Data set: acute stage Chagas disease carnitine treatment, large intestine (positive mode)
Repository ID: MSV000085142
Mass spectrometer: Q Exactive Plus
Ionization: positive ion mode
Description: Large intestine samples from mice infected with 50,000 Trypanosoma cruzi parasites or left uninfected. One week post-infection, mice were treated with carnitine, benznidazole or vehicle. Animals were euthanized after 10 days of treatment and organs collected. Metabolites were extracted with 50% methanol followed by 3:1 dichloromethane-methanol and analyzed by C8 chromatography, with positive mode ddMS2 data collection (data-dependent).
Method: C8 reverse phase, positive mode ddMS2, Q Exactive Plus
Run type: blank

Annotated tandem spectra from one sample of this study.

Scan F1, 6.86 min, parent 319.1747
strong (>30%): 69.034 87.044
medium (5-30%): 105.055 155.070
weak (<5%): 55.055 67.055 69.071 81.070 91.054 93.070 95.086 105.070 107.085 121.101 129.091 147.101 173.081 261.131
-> Ion C15H27O7+, likely [M+H]+ of C15H26O7; structure open. Likely class: Carboxylic acids and derivatives.
Chance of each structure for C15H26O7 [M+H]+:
CC(O)CC(=O)OC(C)CC(=O)OC(C)CC(=O)OC(C)C (in silico) 18%
none of these 82%
Peaks:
69.034 C4H5O+
87.044 C4H7O2+
105.055 C4H9O3+
129.091 C7H13O2+
155.070 C8H11O3+

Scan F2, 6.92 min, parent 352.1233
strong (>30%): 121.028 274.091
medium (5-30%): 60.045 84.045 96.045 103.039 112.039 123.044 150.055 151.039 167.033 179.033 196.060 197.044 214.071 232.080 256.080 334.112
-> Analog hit: Aceneuramic acid | CC(=O)NC(C(O)CC(=O)C(=O)O)C(O)C(O)C(O)CO | [M+H]+ | delta +42.0106 | +C2H2O. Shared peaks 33, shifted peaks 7. Ion C13H22NO10+, neutral C13H21NO10. Probably an acetyl group added; the site is not known.
Peaks:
60.045 C2H6NO+
84.045 C4H6NO+
96.045 C5H6NO+
103.039 C4H7O3+
112.039 C5H6NO2+
121.028 C7H5O2+
123.044 C7H7O2+
150.055 C8H8NO2+
151.039 C8H7O3+
167.033 C8H7O4+
179.033 C9H7O4+
214.071 C9H12NO5+
274.091 C11H16NO7+

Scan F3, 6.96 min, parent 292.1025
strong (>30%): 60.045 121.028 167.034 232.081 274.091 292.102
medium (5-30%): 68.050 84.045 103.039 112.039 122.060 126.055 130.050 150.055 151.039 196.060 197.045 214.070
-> Composition C11H18NO8+; not identified further. Likely class: Organooxygen compounds.
Peaks:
60.045 C2H6NO+
68.050 C4H6N+
84.045 C4H6NO+
103.039 C4H7O3+
112.039 C5H6NO2+
121.028 C7H5O2+
122.060 C7H8NO+
126.055 C6H8NO2+
130.050 C5H8NO3+
150.055 C8H8NO2+
151.039 C8H7O3+
167.034 C8H7O4+
196.060 C9H10NO4+
197.045 C9H9O5+
232.081 C9H14NO6+
274.091 C11H16NO7+
292.102 precursor

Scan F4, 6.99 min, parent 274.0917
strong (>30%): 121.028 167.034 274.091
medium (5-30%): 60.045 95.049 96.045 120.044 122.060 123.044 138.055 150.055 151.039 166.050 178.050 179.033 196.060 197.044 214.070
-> Composition C11H16NO7+; not identified further. Likely class: Organooxygen compounds.
Peaks:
60.045 C2H6NO+
95.049 C6H7O+
96.045 C5H6NO+
120.044 C7H6NO+
121.028 C7H5O2+
122.060 C7H8NO+
123.044 C7H7O2+
138.055 C7H8NO2+
150.055 C8H8NO2+
151.039 C8H7O3+
166.050 C8H8NO3+
167.034 C8H7O4+
178.050 C9H8NO3+
179.033 C9H7O4+
196.060 C9H10NO4+
197.044 C9H9O5+
214.070 C9H12NO5+
274.091 precursor

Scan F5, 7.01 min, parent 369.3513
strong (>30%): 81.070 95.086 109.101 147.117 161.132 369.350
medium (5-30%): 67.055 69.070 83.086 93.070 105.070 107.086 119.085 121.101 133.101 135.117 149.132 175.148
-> Composition C27H45+; not identified further. Likely class: Steroids and steroid derivatives.
Peaks:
67.055 C5H7+
69.070 C5H9+
81.070 C6H9+
83.086 C6H11+
93.070 C7H9+
95.086 C7H11+
105.070 C8H9+
107.086 C8H11+
109.101 C8H13+
119.085 C9H11+
121.101 C9H13+
133.101 C10H13+
135.117 C10H15+
147.117 C11H15+
149.132 C11H17+
161.132 C12H17+
175.148 C13H19+
369.350 precursor

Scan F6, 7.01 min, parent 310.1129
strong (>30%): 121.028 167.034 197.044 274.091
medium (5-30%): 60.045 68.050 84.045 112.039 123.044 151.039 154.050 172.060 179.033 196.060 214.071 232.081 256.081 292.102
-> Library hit: N-acetylneuraminate; C11H19NO9; [M+H]+; CC(=O)NC1C(O)CC(O)(C(=O)O)OC1C(O)C(O)CO. The spectrum does not separate it from Aceneuramic acid (CC(=O)NC(C(O)CC(=O)C(=O)O)C(O)C(O)C(O)CO). Class: Organic oxygen compounds > Organooxygen compounds.
Peaks:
60.045 C2H6NO+
68.050 C4H6N+
84.045 C4H6NO+
112.039 C5H6NO2+
121.028 C7H5O2+
123.044 C7H7O2+
151.039 C8H7O3+
154.050 C7H8NO3+
167.034 C8H7O4+
172.060 C7H10NO4+
179.033 C9H7O4+
196.060 C9H10NO4+
197.044 C9H9O5+
214.071 C9H12NO5+
232.081 C9H14NO6+
256.081 C11H14NO6+
292.102 C11H18NO8+

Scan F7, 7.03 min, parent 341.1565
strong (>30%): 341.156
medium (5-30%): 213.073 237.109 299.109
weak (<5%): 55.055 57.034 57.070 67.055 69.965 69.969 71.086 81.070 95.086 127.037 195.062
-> Ion C15H26NaO7+, likely [M+Na]+ of C15H26O7; structure open.
Chance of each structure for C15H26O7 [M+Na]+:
CC(O)CC(=O)OC(C)CC(=O)OC(C)CC(=O)OC(C)C (in silico) 8%
tripropyl 2-hydroxypropane-1,2,3-tricarboxylate, CCCOC(=O)CC(O)(CC(=O)OCCC)C(=O)OCCC 3%
none of these 89%
Peaks:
55.055 C4H7+
57.034 C3H5O+
57.070 C4H9+
67.055 C5H7+
71.086 C5H11+
81.070 C6H9+
95.086 C7H11+
127.037 C4H8NaO3+
195.062 C8H12NaO4+
213.073 C8H14NaO5+
237.109 C11H18NaO4+
299.109 C12H20NaO7+
341.156 precursor

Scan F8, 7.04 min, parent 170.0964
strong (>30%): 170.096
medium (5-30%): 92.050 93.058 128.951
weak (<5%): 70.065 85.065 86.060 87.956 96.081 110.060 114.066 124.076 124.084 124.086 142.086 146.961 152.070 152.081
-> Composition C12H12N+; not identified further. Likely class: Benzene and substituted derivatives.
Peaks:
70.065 C4H8N+
92.050 C6H6N+
93.058 C6H7N+•
170.096 precursor

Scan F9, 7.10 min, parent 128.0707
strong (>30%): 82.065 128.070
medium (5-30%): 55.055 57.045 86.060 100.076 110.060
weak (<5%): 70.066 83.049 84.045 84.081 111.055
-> Composition C6H10NO2+; not identified further.
Chance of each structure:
O=C(O)C1=NCCCC1 as [M+H]+ 31%
Isoguvacine, O=C(O)C1=CCNCC1 as [M+H]+ 7%
O=C(O)C1CCC(O)CN1 as [M+H-H2O]+ 4%
4-Methylene-proline, C=C1CNC(C(=O)O)C1 as [M+H]+ 4%
none of these 54%
Peaks:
55.055 C4H7+
82.065 C5H8N+
86.060 C4H8NO+
100.076 C5H10NO+
110.060 C6H8NO+
128.070 precursor

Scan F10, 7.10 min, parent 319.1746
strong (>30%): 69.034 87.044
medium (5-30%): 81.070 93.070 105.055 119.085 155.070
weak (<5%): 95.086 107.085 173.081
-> Ion C15H27O7+, likely [M+H]+ of C15H26O7; structure open. Likely class: Carboxylic acids and derivatives.
Chance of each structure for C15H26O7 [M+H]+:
CC(O)CC(=O)OC(C)CC(=O)OC(C)CC(=O)OC(C)C (in silico) 18%
none of these 82%
Peaks:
69.034 C4H5O+
81.070 C6H9+
87.044 C4H7O2+
93.070 C7H9+
95.086 C7H11+
105.055 C4H9O3+
119.085 C9H11+
155.070 C8H11O3+
173.081 C8H13O4+

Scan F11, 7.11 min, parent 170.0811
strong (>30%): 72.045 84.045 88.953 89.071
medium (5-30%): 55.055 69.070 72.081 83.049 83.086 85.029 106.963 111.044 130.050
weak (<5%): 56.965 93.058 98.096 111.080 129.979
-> Composition C8H12NO3+; not identified further.
Peaks:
55.055 C4H7+
69.070 C5H9+
72.045 C3H6NO+
72.081 C4H10N+
83.049 C5H7O+
83.086 C6H11+
84.045 C4H6NO+
85.029 C4H5O2+
111.044 C6H7O2+
130.050 C5H8NO3+

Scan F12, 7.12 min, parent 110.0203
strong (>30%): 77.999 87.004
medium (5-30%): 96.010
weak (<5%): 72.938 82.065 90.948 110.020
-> No confident match or formula.

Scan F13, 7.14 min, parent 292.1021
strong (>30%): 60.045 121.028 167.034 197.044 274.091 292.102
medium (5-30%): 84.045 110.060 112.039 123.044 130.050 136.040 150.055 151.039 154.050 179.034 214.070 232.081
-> Composition C11H18NO8+; not identified further. Likely class: Organooxygen compounds.
Peaks:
60.045 C2H6NO+
84.045 C4H6NO+
110.060 C6H8NO+
112.039 C5H6NO2+
121.028 C7H5O2+
123.044 C7H7O2+
130.050 C5H8NO3+
136.040 C7H6NO2+
150.055 C8H8NO2+
151.039 C8H7O3+
154.050 C7H8NO3+
167.034 C8H7O4+
179.034 C9H7O4+
197.044 C9H9O5+
214.070 C9H12NO5+
232.081 C9H14NO6+
274.091 C11H16NO7+
292.102 precursor

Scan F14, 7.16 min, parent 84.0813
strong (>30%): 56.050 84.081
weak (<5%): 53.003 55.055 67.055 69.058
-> Composition C5H10N+; not identified further.
Chance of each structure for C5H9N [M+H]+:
Pentanenitrile, CCCCC#N 16%
2-methyl-3-methylideneazetidine, C=C1CNC1C 4%
none of these 80%
Peaks:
56.050 C3H6N+
67.055 C5H7+
84.081 precursor

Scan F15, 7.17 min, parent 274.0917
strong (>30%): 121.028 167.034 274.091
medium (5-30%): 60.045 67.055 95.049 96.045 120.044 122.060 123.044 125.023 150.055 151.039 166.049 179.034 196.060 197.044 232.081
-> Composition C11H16NO7+; not identified further. Likely class: Organooxygen compounds.
Peaks:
60.045 C2H6NO+
67.055 C5H7+
95.049 C6H7O+
96.045 C5H6NO+
120.044 C7H6NO+
121.028 C7H5O2+
122.060 C7H8NO+
123.044 C7H7O2+
125.023 C6H5O3+
150.055 C8H8NO2+
151.039 C8H7O3+
166.049 C8H8NO3+
167.034 C8H7O4+
179.034 C9H7O4+
196.060 C9H10NO4+
197.044 C9H9O5+
232.081 C9H14NO6+
274.091 precursor

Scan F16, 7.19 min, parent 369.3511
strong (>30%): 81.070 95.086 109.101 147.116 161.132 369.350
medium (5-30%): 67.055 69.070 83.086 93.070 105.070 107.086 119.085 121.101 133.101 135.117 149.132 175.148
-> Composition C27H45+; not identified further. Likely class: Steroids and steroid derivatives.
Peaks:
67.055 C5H7+
69.070 C5H9+
81.070 C6H9+
83.086 C6H11+
93.070 C7H9+
95.086 C7H11+
105.070 C8H9+
107.086 C8H11+
109.101 C8H13+
119.085 C9H11+
121.101 C9H13+
133.101 C10H13+
135.117 C10H15+
147.116 C11H15+
149.132 C11H17+
161.132 C12H17+
175.148 C13H19+
369.350 precursor

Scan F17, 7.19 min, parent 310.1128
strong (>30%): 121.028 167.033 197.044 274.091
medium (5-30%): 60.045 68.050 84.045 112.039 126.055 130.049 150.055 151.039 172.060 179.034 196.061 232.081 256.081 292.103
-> C11H19NO9, seen as [M+H]+. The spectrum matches N-acetylneuraminate, CC(=O)NC1C(O)CC(O)(C(=O)O)OC1C(O)C(O)CO (MSI level 2). Could also be Aceneuramic acid (CC(=O)NC(C(O)CC(=O)C(=O)O)C(O)C(O)C(O)CO). Belongs to Organic oxygen compounds / Organooxygen compounds.
Peaks:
60.045 C2H6NO+
68.050 C4H6N+
84.045 C4H6NO+
112.039 C5H6NO2+
121.028 C7H5O2+
126.055 C6H8NO2+
130.049 C5H8NO3+
150.055 C8H8NO2+
151.039 C8H7O3+
167.033 C8H7O4+
172.060 C7H10NO4+
179.034 C9H7O4+
196.061 C9H10NO4+
197.044 C9H9O5+
232.081 C9H14NO6+
274.091 C11H16NO7+
292.103 C11H18NO8+

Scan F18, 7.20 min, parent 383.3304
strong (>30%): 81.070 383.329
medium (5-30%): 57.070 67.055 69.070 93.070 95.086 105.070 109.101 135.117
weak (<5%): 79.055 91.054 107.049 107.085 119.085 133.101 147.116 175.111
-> Composition C27H43O+; not identified further. Likely class: Steroids and steroid derivatives.
Chance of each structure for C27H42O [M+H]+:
CC(C)CCCC(C)C1CCC2C3CCC4=CC(=O)C=CC4(C)C3CCC12C 15%
3,5-cholestadien-7-one, CC(C)CCCC(C)C1CCC2C3C(=O)C=C4C=CCCC4(C)C3CCC12C 11%
none of these 74%
Peaks:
57.070 C4H9+
67.055 C5H7+
69.070 C5H9+
79.055 C6H7+
81.070 C6H9+
91.054 C7H7+
93.070 C7H9+
95.086 C7H11+
105.070 C8H9+
107.049 C7H7O+
107.085 C8H11+
109.101 C8H13+
119.085 C9H11+
133.101 C10H13+
135.117 C10H15+
147.116 C11H15+
175.111 C12H15O+
383.329 precursor

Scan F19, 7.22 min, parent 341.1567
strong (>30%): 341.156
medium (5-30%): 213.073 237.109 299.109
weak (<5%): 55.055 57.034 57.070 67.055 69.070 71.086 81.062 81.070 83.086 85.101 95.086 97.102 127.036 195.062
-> Ion C15H26NaO7+, likely [M+Na]+ of C15H26O7; structure open.
Chance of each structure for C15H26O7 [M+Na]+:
CC(O)CC(=O)OC(C)CC(=O)OC(C)CC(=O)OC(C)C (in silico) 8%
tripropyl 2-hydroxypropane-1,2,3-tricarboxylate, CCCOC(=O)CC(O)(CC(=O)OCCC)C(=O)OCCC 3%
none of these 89%
Peaks:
55.055 C4H7+
57.034 C3H5O+
57.070 C4H9+
67.055 C5H7+
69.070 C5H9+
71.086 C5H11+
81.070 C6H9+
83.086 C6H11+
85.101 C6H13+
95.086 C7H11+
127.036 C4H8NaO3+
195.062 C8H12NaO4+
213.073 C8H14NaO5+
237.109 C11H18NaO4+
341.156 precursor

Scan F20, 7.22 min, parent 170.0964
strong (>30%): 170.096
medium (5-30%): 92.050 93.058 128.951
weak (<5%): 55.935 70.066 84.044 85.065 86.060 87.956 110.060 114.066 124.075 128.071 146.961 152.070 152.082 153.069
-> Composition C12H12N+; not identified further. Likely class: Benzene and substituted derivatives.
Peaks:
70.066 C4H8N+
92.050 C6H6N+
93.058 C6H7N+•
170.096 precursor

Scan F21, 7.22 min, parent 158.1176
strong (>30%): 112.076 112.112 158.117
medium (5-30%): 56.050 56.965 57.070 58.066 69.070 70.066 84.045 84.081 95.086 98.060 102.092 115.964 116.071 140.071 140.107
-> Ion C8H16NO2+, likely [M+H]+ of C8H15NO2; structure open.
Peaks:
56.050 C3H6N+
57.070 C4H9+
58.066 C3H8N+
69.070 C5H9+
70.066 C4H8N+
84.045 C4H6NO+
84.081 C5H10N+
95.086 C7H11+
98.060 C5H8NO+
102.092 C5H12NO+
112.076 C6H10NO+
112.112 C7H14N+
116.071 C5H10NO2+
140.107 C8H14NO+
158.117 precursor

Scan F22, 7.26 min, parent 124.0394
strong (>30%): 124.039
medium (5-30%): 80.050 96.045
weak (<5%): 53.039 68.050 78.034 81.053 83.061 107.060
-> [M+H]+, C6H5NO2, O=C(O)c1cccnc1, nicotinic acid [level 2] Ambiguous: Isonicotinic acid (O=C(O)c1ccncc1) fits too. (Pyridines and derivatives).
Peaks:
53.039 C4H5+
68.050 C4H6N+
78.034 C5H4N+
80.050 C5H6N+
96.045 C5H6NO+
124.039 precursor

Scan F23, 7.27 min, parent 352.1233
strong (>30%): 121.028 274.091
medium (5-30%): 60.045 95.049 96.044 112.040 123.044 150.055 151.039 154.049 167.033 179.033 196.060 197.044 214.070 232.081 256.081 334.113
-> Ion C13H22NO10+, likely [M+H]+ of C13H21NO10; structure open. Likely class: Organooxygen compounds.
Chance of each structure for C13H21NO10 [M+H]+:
N-Acetyl-9-O-acetylneuraminic acid, CC(=O)NC1C(O)CC(O)(C(=O)O)OC1C(O)C(O)COC(C)=O 28%
CC(=O)NC1C(OC(C)=O)CC(O)(C(=O)O)OC1C(O)C(O)CO 12%
7-O-Acetyl-N-acetylneuraminic acid, CC(=O)NC1C(O)CC(O)(C(=O)O)OC1C(OC(C)=O)C(O)CO 7%
CC(=O)NC1C(O)CC(OC(C)=O)(C(=O)O)OC1C(O)C(O)CO 4%
CC(=O)N(C(C)=O)C1C(O)CC(O)(C(=O)O)OC1C(O)C(O)CO 3%
none of these 46%
Peaks:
60.045 C2H6NO+
95.049 C6H7O+
96.044 C5H6NO+
112.040 C5H6NO2+
121.028 C7H5O2+
123.044 C7H7O2+
150.055 C8H8NO2+
151.039 C8H7O3+
154.049 C7H8NO3+
167.033 C8H7O4+
179.033 C9H7O4+
256.081 C11H14NO6+
274.091 C11H16NO7+
334.113 C13H20NO9+

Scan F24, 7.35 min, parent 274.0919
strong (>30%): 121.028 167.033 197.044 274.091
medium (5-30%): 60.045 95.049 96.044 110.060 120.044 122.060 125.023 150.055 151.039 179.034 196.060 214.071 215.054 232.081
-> Composition C11H16NO7+; not identified further. Likely class: Organooxygen compounds.
Peaks:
60.045 C2H6NO+
95.049 C6H7O+
96.044 C5H6NO+
110.060 C6H8NO+
120.044 C7H6NO+
121.028 C7H5O2+
122.060 C7H8NO+
125.023 C6H5O3+
150.055 C8H8NO2+
151.039 C8H7O3+
167.033 C8H7O4+
179.034 C9H7O4+
196.060 C9H10NO4+
197.044 C9H9O5+
214.071 C9H12NO5+
215.054 C9H11O6+
232.081 C9H14NO6+
274.091 precursor

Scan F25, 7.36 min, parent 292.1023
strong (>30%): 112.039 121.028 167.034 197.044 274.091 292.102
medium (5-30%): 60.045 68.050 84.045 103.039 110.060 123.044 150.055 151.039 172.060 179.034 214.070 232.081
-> Composition C11H18NO8+; not identified further. Likely class: Organooxygen compounds.
Peaks:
60.045 C2H6NO+
68.050 C4H6N+
84.045 C4H6NO+
103.039 C4H7O3+
110.060 C6H8NO+
112.039 C5H6NO2+
121.028 C7H5O2+
123.044 C7H7O2+
150.055 C8H8NO2+
151.039 C8H7O3+
167.034 C8H7O4+
172.060 C7H10NO4+
179.034 C9H7O4+
197.044 C9H9O5+
232.081 C9H14NO6+
292.102 precursor

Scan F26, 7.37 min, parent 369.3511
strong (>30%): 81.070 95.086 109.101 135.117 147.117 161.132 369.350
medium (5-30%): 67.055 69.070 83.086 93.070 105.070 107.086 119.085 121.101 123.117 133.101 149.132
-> Composition C27H45+; not identified further. Likely class: Steroids and steroid derivatives.
Peaks:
67.055 C5H7+
69.070 C5H9+
81.070 C6H9+
83.086 C6H11+
93.070 C7H9+
95.086 C7H11+
105.070 C8H9+
107.086 C8H11+
109.101 C8H13+
119.085 C9H11+
121.101 C9H13+
123.117 C9H15+
133.101 C10H13+
135.117 C10H15+
147.117 C11H15+
149.132 C11H17+
161.132 C12H17+
369.350 precursor

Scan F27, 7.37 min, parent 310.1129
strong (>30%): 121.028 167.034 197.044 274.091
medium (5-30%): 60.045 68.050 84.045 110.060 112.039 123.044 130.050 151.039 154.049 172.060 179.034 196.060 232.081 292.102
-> N-acetylneuraminate, C11H19NO9, [M+H]+, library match (level 2). SMILES CC(=O)NC1C(O)CC(O)(C(=O)O)OC1C(O)C(O)CO Ambiguous: Aceneuramic acid (CC(=O)NC(C(O)CC(=O)C(=O)O)C(O)C(O)C(O)CO) fits too. Belongs to Organic oxygen compounds / Organooxygen compounds.
Peaks:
60.045 C2H6NO+
68.050 C4H6N+
84.045 C4H6NO+
110.060 C6H8NO+
112.039 C5H6NO2+
121.028 C7H5O2+
123.044 C7H7O2+
130.050 C5H8NO3+
151.039 C8H7O3+
154.049 C7H8NO3+
167.034 C8H7O4+
172.060 C7H10NO4+
179.034 C9H7O4+
196.060 C9H10NO4+
197.044 C9H9O5+
232.081 C9H14NO6+
274.091 C11H16NO7+
292.102 C11H18NO8+

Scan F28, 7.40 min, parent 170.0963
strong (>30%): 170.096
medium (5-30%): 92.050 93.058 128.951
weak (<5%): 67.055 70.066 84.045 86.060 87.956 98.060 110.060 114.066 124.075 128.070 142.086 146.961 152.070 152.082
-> Composition C12H12N+; not identified further. Likely class: Benzene and substituted derivatives.
Peaks:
70.066 C4H8N+
92.050 C6H6N+
93.058 C6H7N+•
170.096 precursor

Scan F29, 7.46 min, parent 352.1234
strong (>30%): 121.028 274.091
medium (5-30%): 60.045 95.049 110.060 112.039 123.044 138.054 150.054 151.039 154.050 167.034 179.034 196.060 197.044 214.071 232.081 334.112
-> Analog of Aceneuramic acid (CC(=O)NC(C(O)CC(=O)C(=O)O)C(O)C(O)C(O)CO); mass difference +42.0106, +C2H2O. 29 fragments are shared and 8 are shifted. Formula C13H21NO10, [M+H]+. Probably an acetyl group added; the site is not known. The link is tentative.
Peaks:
60.045 C2H6NO+
95.049 C6H7O+
110.060 C6H8NO+
112.039 C5H6NO2+
121.028 C7H5O2+
123.044 C7H7O2+
138.054 C7H8NO2+
150.054 C8H8NO2+
151.039 C8H7O3+
154.050 C7H8NO3+
167.034 C8H7O4+
179.034 C9H7O4+
214.071 C9H12NO5+
232.081 C9H14NO6+
274.091 C11H16NO7+
